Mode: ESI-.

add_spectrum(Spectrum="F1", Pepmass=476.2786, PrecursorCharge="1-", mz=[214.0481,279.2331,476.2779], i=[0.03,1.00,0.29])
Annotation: LPE 18:2, C23H44NO7P, [M-H]-; lysophosphatidylethanolamine by its class-specific fragments. Elutes at 1.9 min. Energy setting: 21.5.
Peak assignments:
  476.2779 C23H43NO7P- precursor
  279.2331 C18H31O2-

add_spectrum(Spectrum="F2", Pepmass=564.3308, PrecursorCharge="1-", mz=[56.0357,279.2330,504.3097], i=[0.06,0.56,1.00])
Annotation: Level 3: LPC 18:2 | C26H50NO7P | [M+HCOO]-. Elutes at 2.0 min. Energy setting: 21.5.
Peak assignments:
  504.3097 C25H47NO7P-
  279.2330 C18H31O2-

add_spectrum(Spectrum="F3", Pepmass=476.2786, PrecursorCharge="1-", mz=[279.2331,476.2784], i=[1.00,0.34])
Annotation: Ion C23H43NO7P-, likely [M-H]- of C23H44NO7P; structure open. Elutes at 2.1 min. Energy setting: 21.5.
Peak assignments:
  476.2784 C23H43NO7P- precursor
  279.2331 C18H31O2-

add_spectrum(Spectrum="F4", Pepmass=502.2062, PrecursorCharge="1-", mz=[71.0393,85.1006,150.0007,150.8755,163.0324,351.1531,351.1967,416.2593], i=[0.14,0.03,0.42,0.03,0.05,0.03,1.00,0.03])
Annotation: Ion C25H27F3N5O3-; neutral C25H28F3N5O3, RDBE 13; structure open. Elutes at 2.4 min. Energy setting: 21.5.
Peak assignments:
  163.0324 C5H5F2N2O2-
  150.0007 C4H2F2NO3-

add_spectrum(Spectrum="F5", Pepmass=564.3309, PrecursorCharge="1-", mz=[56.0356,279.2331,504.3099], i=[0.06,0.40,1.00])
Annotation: Level 3: LPC 18:2 | C26H50NO7P | [M+HCOO]-. Elutes at 2.4 min. Energy setting: 21.5.
Peak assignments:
  504.3099 C25H47NO7P-
  279.2331 C18H31O2-

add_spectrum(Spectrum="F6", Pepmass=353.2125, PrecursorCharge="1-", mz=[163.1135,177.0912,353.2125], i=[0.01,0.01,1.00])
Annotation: Ion C23H29O3-, likely [M-H]- of C23H30O3; structure open. Class: Benzene and substituted derivatives. Elutes at 2.5 min. Energy setting: 21.5.
Possible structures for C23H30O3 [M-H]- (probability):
  Cc1cc(Cc2cc(C)cc(C(C)(C)C=O)c2O)c(O)c(C(C)(C)C)c1 (in silico): 0.10
  Cc1cc(C(C)(C)C)cc(Cc2cc(C(C)(C)C)cc(C=O)c2O)c1O: 0.09
  Cc1cc(Cc2cc(C=O)cc(C(C)(C)C)c2O)c(O)c(C(C)(C)C)c1 (in silico): 0.04
  bis(3-tert-butyl-2-hydroxy-5-methylphenyl)methanone, Cc1cc(C(=O)c2cc(C)cc(C(C)(C)C)c2O)c(O)c(C(C)(C)C)c1: 0.03
  something else: 0.74
Peak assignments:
  353.2125 C23H29O3- precursor
  177.0912 C11H13O2-
  163.1135 C11H15O-

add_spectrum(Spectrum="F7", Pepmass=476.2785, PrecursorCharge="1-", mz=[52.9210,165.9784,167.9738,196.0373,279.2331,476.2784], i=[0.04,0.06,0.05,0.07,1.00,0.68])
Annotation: Lipid: LPE 18:2 (C23H44NO7P, [M-H]-). The chain is known only by its carbons and double bonds. Elutes at 2.5 min. Energy setting: 21.5.
Peak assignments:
  476.2784 C23H43NO7P- precursor
  279.2331 C18H31O2-
  196.0373 C5H11NO5P-

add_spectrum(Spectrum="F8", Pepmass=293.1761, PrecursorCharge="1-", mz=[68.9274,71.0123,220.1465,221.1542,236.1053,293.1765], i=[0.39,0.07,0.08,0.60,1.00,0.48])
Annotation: Ion C17H25O4-, likely [M-H]- of C17H26O4; structure open. Elutes at 2.6 min. Energy setting: 21.5.
Possible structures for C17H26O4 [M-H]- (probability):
  CC(C)(C)C1=CC(O)(CCC(=O)O)C=C(C(C)(C)C)C1=O: 0.36
  CCOC(=O)C1=CC(O)(C(C)(C)C)C(=O)C(C(C)(C)C)=C1: 0.04
  (3,5-ditert-butyl-4-hydroxyphenyl) 3-hydroxypropanoate, CC(C)(C)c1cc(OC(=O)CCO)cc(C(C)(C)C)c1O: 0.04
  something else: 0.56
Peak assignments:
  293.1765 C17H25O4- precursor
  236.1053 C13H16O4-•
  221.1542 C14H21O2-

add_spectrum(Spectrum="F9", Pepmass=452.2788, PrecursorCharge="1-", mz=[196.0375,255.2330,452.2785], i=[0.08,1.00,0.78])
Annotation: Lipid: LPE 16:0 (C21H44NO7P, [M-H]-). Elutes at 2.8 min. Energy setting: 21.5.
Peak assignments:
  452.2785 C21H43NO7P- precursor
  255.2330 C16H31O2-
  196.0375 C5H11NO5P-

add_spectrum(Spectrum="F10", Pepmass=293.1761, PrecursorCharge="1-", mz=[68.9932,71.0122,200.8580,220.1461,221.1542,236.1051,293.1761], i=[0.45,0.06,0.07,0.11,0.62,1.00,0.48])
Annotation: Ion C17H25O4-, likely [M-H]- of C17H26O4; structure open. Elutes at 2.8 min. Energy setting: 21.5.
Possible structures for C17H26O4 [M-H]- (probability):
  CC(C)(C)C1=CC(O)(CCC(=O)O)C=C(C(C)(C)C)C1=O: 0.36
  CCOC(=O)C1=CC(O)(C(C)(C)C)C(=O)C(C(C)(C)C)=C1: 0.04
  (3,5-ditert-butyl-4-hydroxyphenyl) 3-hydroxypropanoate, CC(C)(C)c1cc(OC(=O)CCO)cc(C(C)(C)C)c1O: 0.04
  something else: 0.56
Peak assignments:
  293.1761 C17H25O4- precursor
  236.1051 C13H16O4-•
  221.1542 C14H21O2-
  220.1461 C14H20O2-•

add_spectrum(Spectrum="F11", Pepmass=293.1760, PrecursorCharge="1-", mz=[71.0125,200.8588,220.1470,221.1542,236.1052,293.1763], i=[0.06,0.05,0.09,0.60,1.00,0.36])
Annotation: Ion C17H25O4-, likely [M-H]- of C17H26O4; structure open. Elutes at 3.0 min. Energy setting: 21.5.
Possible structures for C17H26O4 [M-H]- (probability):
  CC(C)(C)C1=CC(O)(CCC(=O)O)C=C(C(C)(C)C)C1=O: 0.37
  CCOC(=O)C1=CC(O)(C(C)(C)C)C(=O)C(C(C)(C)C)=C1: 0.04
  (3,5-ditert-butyl-4-hydroxyphenyl) 3-hydroxypropanoate, CC(C)(C)c1cc(OC(=O)CCO)cc(C(C)(C)C)c1O: 0.04
  something else: 0.55
Peak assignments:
  293.1763 C17H25O4- precursor
  236.1052 C13H16O4-•
  221.1542 C14H21O2-

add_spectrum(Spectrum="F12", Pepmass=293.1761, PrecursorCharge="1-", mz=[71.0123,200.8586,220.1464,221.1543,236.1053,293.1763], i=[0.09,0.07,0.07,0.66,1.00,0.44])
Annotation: Ion C17H25O4-, likely [M-H]- of C17H26O4; structure open. Elutes at 3.2 min. Energy setting: 21.5.
Possible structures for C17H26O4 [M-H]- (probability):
  CC(C)(C)C1=CC(O)(CCC(=O)O)C=C(C(C)(C)C)C1=O: 0.37
  CCOC(=O)C1=CC(O)(C(C)(C)C)C(=O)C(C(C)(C)C)=C1: 0.04
  (3,5-ditert-butyl-4-hydroxyphenyl) 3-hydroxypropanoate, CC(C)(C)c1cc(OC(=O)CCO)cc(C(C)(C)C)c1O: 0.04
  something else: 0.55
Peak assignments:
  293.1763 C17H25O4- precursor
  236.1053 C13H16O4-•
  221.1543 C14H21O2-

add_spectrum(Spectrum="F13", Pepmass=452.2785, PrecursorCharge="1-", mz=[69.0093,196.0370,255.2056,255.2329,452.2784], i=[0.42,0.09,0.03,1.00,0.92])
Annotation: Level 3: LPE 16:0 | C21H44NO7P | [M-H]-. Elutes at 3.3 min. Energy setting: 21.5.
Peak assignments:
  452.2784 C21H43NO7P- precursor
  255.2329 C16H31O2-

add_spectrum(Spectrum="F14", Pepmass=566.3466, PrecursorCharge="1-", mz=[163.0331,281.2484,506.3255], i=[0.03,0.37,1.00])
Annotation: lysophosphatidylcholine; LPC 18:1; C26H52NO7P; [M+HCOO]-. Elutes at 3.4 min. Energy setting: 21.5.
Peak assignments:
  506.3255 C25H49NO7P-
  281.2484 C18H33O2-

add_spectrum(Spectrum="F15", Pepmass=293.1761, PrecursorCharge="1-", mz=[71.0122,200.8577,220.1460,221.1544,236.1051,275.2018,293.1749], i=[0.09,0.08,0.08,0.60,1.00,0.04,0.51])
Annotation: Ion C17H25O4-, likely [M-H]- of C17H26O4; structure open. Elutes at 3.4 min. Energy setting: 21.5.
Possible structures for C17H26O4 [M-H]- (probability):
  CC(C)(C)C1=CC(O)(CCC(=O)O)C=C(C(C)(C)C)C1=O: 0.37
  CCOC(=O)C1=CC(O)(C(C)(C)C)C(=O)C(C(C)(C)C)=C1: 0.04
  (3,5-ditert-butyl-4-hydroxyphenyl) 3-hydroxypropanoate, CC(C)(C)c1cc(OC(=O)CCO)cc(C(C)(C)C)c1O: 0.04
  something else: 0.55
Peak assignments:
  293.1749 C17H25O4- precursor
  236.1051 C13H16O4-•
  221.1544 C14H21O2-

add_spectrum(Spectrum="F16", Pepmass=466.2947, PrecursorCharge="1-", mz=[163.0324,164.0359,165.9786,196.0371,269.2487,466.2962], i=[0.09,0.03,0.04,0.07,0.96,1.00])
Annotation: lysophosphatidylethanolamine; LPE 17:0; C22H46NO7P; [M-H]-. Branching and the place of the chain on the backbone are not determined. Elutes at 3.4 min. Energy setting: 21.5.
Peak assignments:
  466.2962 C22H45NO7P- precursor
  269.2487 C17H33O2-
  196.0371 C5H11NO5P-

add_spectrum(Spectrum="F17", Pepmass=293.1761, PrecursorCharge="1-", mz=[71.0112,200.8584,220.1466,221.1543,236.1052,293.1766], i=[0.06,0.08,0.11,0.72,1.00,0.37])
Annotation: Composition C17H25O4-; not identified further. Elutes at 3.6 min. Energy setting: 21.5.
Peak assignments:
  293.1766 C17H25O4- precursor
  236.1052 C13H16O4-•
  221.1543 C14H21O2-
  220.1466 C14H20O2-•

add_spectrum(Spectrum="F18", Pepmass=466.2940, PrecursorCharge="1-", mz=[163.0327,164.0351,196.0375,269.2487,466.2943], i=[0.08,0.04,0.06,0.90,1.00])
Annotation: Lipid: LPE 17:0 (C22H46NO7P, [M-H]-). Elutes at 3.6 min. Energy setting: 21.5.
Peak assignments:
  466.2943 C22H45NO7P- precursor
  269.2487 C17H33O2-
  196.0375 C5H11NO5P-

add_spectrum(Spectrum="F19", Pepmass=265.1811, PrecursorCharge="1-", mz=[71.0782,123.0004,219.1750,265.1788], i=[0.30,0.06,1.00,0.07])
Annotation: Composition C16H25O3-; not identified further. Elutes at 3.8 min. Energy setting: 21.5.
Peak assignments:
  265.1788 C16H25O3- precursor
  219.1750 C15H23O-

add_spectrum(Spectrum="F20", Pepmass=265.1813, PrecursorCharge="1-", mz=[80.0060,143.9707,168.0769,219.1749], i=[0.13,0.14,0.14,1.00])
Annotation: Composition C16H25O3-; not identified further. Elutes at 4.0 min. Energy setting: 21.5.
Peak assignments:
  219.1749 C15H23O-

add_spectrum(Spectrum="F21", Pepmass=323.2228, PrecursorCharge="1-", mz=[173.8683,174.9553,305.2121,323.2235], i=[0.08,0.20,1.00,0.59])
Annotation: Composition C19H31O4-; not identified further. Elutes at 4.0 min. Energy setting: 21.5.
Peak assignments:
  323.2235 C19H31O4- precursor
  305.2121 C19H29O3-

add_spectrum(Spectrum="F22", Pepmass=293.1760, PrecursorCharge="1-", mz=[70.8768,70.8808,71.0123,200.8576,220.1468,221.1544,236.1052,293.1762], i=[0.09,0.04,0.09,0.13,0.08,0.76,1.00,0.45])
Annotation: Ion C17H25O4-, likely [M-H]- of C17H26O4; structure open. Elutes at 4.1 min. Energy setting: 21.5.
Possible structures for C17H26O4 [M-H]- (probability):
  CC(C)(C)C1=CC(O)(CCC(=O)O)C=C(C(C)(C)C)C1=O: 0.37
  CCOC(=O)C1=CC(O)(C(C)(C)C)C(=O)C(C(C)(C)C)=C1: 0.04
  (3,5-ditert-butyl-4-hydroxyphenyl) 3-hydroxypropanoate, CC(C)(C)c1cc(OC(=O)CCO)cc(C(C)(C)C)c1O: 0.04
  something else: 0.55
Peak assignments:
  293.1762 C17H25O4- precursor
  236.1052 C13H16O4-•
  221.1544 C14H21O2-

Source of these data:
Organism or sample type: Solanum lycopersicum
Acquired on: Thermo Q Exactive Plus Orbitrap
Strain: Moneymaker
Treatment: control (no waterlogging)
Method: C30 reversed phase, negative mode
Material: roots
Extract: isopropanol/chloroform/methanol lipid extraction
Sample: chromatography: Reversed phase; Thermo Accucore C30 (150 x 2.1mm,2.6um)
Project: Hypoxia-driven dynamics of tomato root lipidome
